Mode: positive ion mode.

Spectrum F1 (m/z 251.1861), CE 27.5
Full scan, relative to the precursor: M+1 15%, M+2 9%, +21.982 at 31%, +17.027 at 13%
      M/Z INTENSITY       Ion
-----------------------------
   57.034         7  C3H5O+
   57.071        10   C4H9+
   59.050       100  C3H7O+
   83.086        10  C6H11+
   89.060        38 C4H9O2+
   96.964         6
   98.985        20
  101.097        40 C6H13O+
  107.071         6 C4H11O3+
  117.092        19 C6H13O2+
  121.102         5  C9H13+
  133.086        10 C6H13O3+
  149.117         9 C7H17O3+
  159.042         6
Interpretation: Ion C12H27O5+, likely [M+H]+ of C12H26O5; structure open. Estimated probability 0.98. RT 2086 s.

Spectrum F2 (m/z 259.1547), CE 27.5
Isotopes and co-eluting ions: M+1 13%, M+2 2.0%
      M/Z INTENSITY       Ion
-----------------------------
   57.071         5   C4H9+
  129.019       100 C5H5O4+
  185.081         5 C9H13O4+ (C4H10O lost)
  189.076         3
  259.152        10 C13H23O5+ (precursor)
Interpretation: Ion C13H23O5+, likely [M+H]+ of C13H22O5; structure open. Class: Keto acids and derivatives. Estimated probability 0.97. RT 2088 s.
Ranked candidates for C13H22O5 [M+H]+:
bis(2-methylpropyl) 3-oxopentanedioate, CC(C)COC(=O)CC(=O)CC(=O)OCC(C)C: 0.07
dibutyl 3-oxopentanedioate, CCCCOC(=O)CC(=O)CC(=O)OCCCC: 0.07
dibutyl 2-acetylpropanedioate, CCCCOC(=O)C(C(C)=O)C(=O)OCCCC: 0.06
bis(2-methylpropyl) 2-acetylpropanedioate, CC(=O)C(C(=O)OCC(C)C)C(=O)OCC(C)C: 0.05
something else: 0.75

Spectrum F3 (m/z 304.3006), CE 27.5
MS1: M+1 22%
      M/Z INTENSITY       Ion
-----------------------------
   54.044         1
   58.066         9  C3H8N+
   66.003        12
   70.920         1
   90.977         2
   91.055        27   C7H7+
   96.963         3
  111.117         1  C8H15+
  113.060         2
  139.840         1
  164.921         2
  182.118        10
  212.238        23 C14H30N+ (C7H8 lost)
  304.301       100 C21H38N+ (precursor)
Interpretation: [M]+ of C21H38N: Benzododecinium, CCCCCCCCCCCC[N+](C)(C)Cc1ccccc1, or an isomer much like it. Class: Benzene and substituted derivatives. Estimated probability 0.96. RT 2088 s.
Ranked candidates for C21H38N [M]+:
Benzododecinium, CCCCCCCCCCCC[N+](C)(C)Cc1ccccc1: 0.96
something else: 0.04

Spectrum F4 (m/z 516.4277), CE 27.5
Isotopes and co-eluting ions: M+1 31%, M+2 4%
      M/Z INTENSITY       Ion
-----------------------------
   57.071        66   C4H9+
   67.055         9   C5H7+
   71.086        18  C5H11+
   85.102        14  C6H13+
   95.086        14  C7H11+
   96.963        11
  109.102        18  C8H13+
  127.112        79 C8H15O+
  145.123        25 C8H17O2+
  155.143        20 C10H19O+
  173.154        10 C10H21O2+
  294.879         9
  327.253        86 C19H35O4+
  355.285       100 C21H39O4+
Interpretation: Ion C29H58NO6+, likely [M+NH4]+ of C29H54O6; structure open. Class: Glycerolipids. Estimated probability 0.98. RT 2091 s.

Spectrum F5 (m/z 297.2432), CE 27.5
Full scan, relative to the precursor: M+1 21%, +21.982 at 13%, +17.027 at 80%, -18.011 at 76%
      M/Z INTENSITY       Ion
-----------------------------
   57.071        47   C4H9+
   67.055        47   C5H7+
   69.071        41   C5H9+
   71.086        51  C5H11+
   81.071        84   C6H9+
   83.086        44  C6H11+
   93.071        39   C7H9+
   95.086       100  C7H11+
   96.964        91
  109.102        68  C8H13+
  121.102        60  C9H13+
  135.117        57 C10H15+
  166.917        63
  279.233        62 C18H31O2+ (H2O lost)
Interpretation: Ion formula C18H33O3+; adduct and structure open. Estimated probability 1.00. RT 2092 s.

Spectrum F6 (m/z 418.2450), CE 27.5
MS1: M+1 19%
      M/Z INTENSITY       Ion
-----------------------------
   89.060        20 C4H9O2+
   90.977        71
   96.963        21
  129.055        45 C6H9O3+
  133.086        20 C6H13O3+
  135.117        15 C10H15+
  147.065        33 C6H11O4+
  171.102        13 C9H15O3+
  183.102        21 C10H15O3+
  191.179         9 C14H23+
  201.113       100 C10H17O4+
  220.935        10
  282.905        10
  342.964        16
Interpretation: Ion formula C20H36NO8+; adduct and structure open. Estimated probability 0.99. RT 2094 s.

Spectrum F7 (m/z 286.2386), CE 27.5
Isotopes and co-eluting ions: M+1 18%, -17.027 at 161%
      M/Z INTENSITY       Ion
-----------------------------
   65.962        91
   65.964        24
   81.070        27   C6H9+
   95.086        28  C7H11+
   96.962        28
   96.966        22
  109.102        25  C8H13+
  141.128        27 C9H17O+
  155.143        18 C10H19O+
  164.921        17
  226.181        19 C13H24NO2+ (C3H8O lost)
  233.191        18 C16H25O+ (2 H2O + NH3 lost)
  251.201       100 C16H27O2+ (H2O + NH3 lost)
  269.211        18 C16H29O3+ (NH3 lost)
Interpretation: Ion formula C16H32NO3+; adduct and structure open. Estimated probability 0.91. RT 2095 s.

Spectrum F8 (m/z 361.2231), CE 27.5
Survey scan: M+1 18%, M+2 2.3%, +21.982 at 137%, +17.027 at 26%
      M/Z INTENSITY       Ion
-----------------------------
   57.071         3 C4H9+ (*CCCC)
  129.019       100 C5H5O4+
  157.014         7 C6H5O5+
  185.081        41 C9H13O4+
  189.076         4
  245.139         7
Interpretation: C18H32O7, seen as [M+H]+. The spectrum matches Tributyl citrate, CCCCOC(=O)CC(O)(CC(=O)OCCCC)C(=O)OCCCC (MSI level 2). RT 2096 s.

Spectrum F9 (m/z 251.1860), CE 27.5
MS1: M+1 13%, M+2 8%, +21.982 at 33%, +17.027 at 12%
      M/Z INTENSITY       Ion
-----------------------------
   57.071         7   C4H9+
   59.050       100  C3H7O+
   67.055         6   C5H7+
   83.086         8  C6H11+
   89.060        38 C4H9O2+
   95.086         5  C7H11+
   96.964        14
   98.985        20
  101.097        43 C6H13O+
  107.086         5  C8H11+
  117.092        17 C6H13O2+
  133.086         8 C6H13O3+
  149.118         6 C7H17O3+
  159.042         5
Interpretation: Ion C12H27O5+, likely [M+H]+ of C12H26O5; structure open. Estimated probability 0.98. RT 2097 s.

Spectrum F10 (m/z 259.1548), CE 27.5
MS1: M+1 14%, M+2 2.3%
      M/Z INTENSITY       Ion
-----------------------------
   57.071         4   C4H9+
  129.019       100 C5H5O4+
  185.081         5 C9H13O4+ (C4H10O lost)
  189.076         4
  259.152         9 C13H23O5+ (precursor)
Interpretation: Ion C13H23O5+, likely [M+H]+ of C13H22O5; structure open. Estimated probability 0.97. RT 2099 s.
Ranked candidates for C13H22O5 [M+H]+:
bis(2-methylpropyl) 3-oxopentanedioate, CC(C)COC(=O)CC(=O)CC(=O)OCC(C)C: 0.07
dibutyl 3-oxopentanedioate, CCCCOC(=O)CC(=O)CC(=O)OCCCC: 0.07
dibutyl 2-acetylpropanedioate, CCCCOC(=O)C(C(C)=O)C(=O)OCCCC: 0.06
bis(2-methylpropyl) 2-acetylpropanedioate, CC(=O)C(C(=O)OCC(C)C)C(=O)OCC(C)C: 0.05
something else: 0.75

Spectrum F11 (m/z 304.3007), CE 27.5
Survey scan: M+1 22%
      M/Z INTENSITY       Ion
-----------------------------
   58.066         7  C3H8N+
   59.050         2
   61.054         1
   90.977         2
   91.055        25   C7H7+
   96.963         4
  111.117         1  C8H15+
  152.110         1
  164.921         2
  182.118         9
  212.238        26 C14H30N+ (C7H8 lost)
  223.184         1
  259.165         1
  304.300       100 C21H38N+ (precursor)
Interpretation: [M]+ of C21H38N: Benzododecinium, CCCCCCCCCCCC[N+](C)(C)Cc1ccccc1, or an isomer much like it. Estimated probability 0.97. RT 2099 s.
Ranked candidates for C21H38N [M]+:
Benzododecinium, CCCCCCCCCCCC[N+](C)(C)Cc1ccccc1: 0.97
something else: 0.03

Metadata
Source: Homo sapiens
Mass spectrometer: Thermo Q Exactive Orbitrap
Study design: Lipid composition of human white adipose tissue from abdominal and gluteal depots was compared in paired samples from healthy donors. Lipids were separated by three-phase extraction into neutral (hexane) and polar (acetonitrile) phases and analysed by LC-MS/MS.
Material: adipose tissue
Clinical group: healthy
Extract: acetonitrile phase (polar lipids)
Run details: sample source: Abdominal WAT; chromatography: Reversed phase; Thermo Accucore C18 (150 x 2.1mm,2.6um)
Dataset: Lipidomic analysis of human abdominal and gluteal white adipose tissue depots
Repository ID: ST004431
